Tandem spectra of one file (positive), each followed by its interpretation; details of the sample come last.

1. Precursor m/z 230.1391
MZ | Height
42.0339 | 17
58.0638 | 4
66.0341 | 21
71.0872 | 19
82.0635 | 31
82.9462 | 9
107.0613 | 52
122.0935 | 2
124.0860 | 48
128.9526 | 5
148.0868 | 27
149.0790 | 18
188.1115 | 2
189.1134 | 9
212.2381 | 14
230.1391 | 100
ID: Composition C12H16N5+; not identified further.
Peak assignments: 42.0339: C2H4N+ (C10H12N4 lost); 66.0341: C4H4N+ (C8H12N4 lost); 107.0613: C6H7N2+ (C6H9N3 lost); 124.0860: C6H10N3+ (C6H6N2 lost); 148.0868: C8H10N3+ (C4H6N2 lost); 189.1134: C10H13N4+ (C2H3N lost); 230.1391: C12H16N5+ precursor

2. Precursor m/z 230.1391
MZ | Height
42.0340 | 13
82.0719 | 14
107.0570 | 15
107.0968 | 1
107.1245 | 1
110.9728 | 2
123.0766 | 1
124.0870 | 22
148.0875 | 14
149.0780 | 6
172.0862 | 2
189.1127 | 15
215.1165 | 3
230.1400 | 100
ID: Composition C12H16N5+; not identified further.
Peak assignments: 42.0340: C2H4N+ (C10H12N4 lost); 124.0870: C6H10N3+ (C6H6N2 lost); 148.0875: C8H10N3+ (C4H6N2 lost); 172.0862: C10H10N3+ (C2H6N2 lost); 189.1127: C10H13N4+ (C2H3N lost); 215.1165: C11H13N5+•; 230.1400: C12H16N5+ precursor

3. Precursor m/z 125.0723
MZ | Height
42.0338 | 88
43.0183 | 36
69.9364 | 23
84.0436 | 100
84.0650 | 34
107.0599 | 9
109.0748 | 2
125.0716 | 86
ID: Composition C6H9N2O+; not identified further.
Peak assignments: 42.0338: C2H4N+ (C4H5NO lost); 43.0183: C2H3O+ (C4H6N2 lost); 84.0436: C4H6NO+ (C2H3N lost); 107.0599: C6H7N2+ (H2O lost); 125.0716: C6H9N2O+ precursor

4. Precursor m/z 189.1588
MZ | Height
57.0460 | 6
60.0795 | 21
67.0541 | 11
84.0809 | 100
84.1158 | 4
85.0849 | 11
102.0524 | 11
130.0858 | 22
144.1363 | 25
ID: [M+H]+, C9H20N2O2, C[N+](C)(C)CCCCC(N)C(=O)[O-], Nepsilon,nepsilon,nepsilon-trimethyllysine [level 2] No standard was run, so an isomer is possible. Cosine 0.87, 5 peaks.
Peak assignments: 67.0541: C5H7+ (C4H14N2O2 lost); 84.0809: C5H10N+ (C4H11NO2 lost); 130.0858: C6H12NO2+ (C3H9N lost)

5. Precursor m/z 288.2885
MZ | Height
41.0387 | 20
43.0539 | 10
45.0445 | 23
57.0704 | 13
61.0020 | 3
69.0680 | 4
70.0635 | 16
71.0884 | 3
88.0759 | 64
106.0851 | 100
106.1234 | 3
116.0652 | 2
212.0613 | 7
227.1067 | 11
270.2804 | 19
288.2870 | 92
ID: C17H38NO2+; most likely C17H37NO2 as [M+H]+. No structure assigned.
Peak assignments: 41.0387: C3H5+; 43.0539: C3H7+; 57.0704: C4H9+; 88.0759: C4H10NO+; 106.0851: C4H12NO2+ (C13H26 lost); 270.2804: C17H36NO+ (H2O lost); 288.2870: C17H38NO2+ precursor

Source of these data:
Organism or sample type: Homo sapiens
MS platform: 6545 Q-TOF LC/MS
Project: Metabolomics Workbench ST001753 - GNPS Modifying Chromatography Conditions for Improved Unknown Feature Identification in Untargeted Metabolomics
Keywords: GNPS
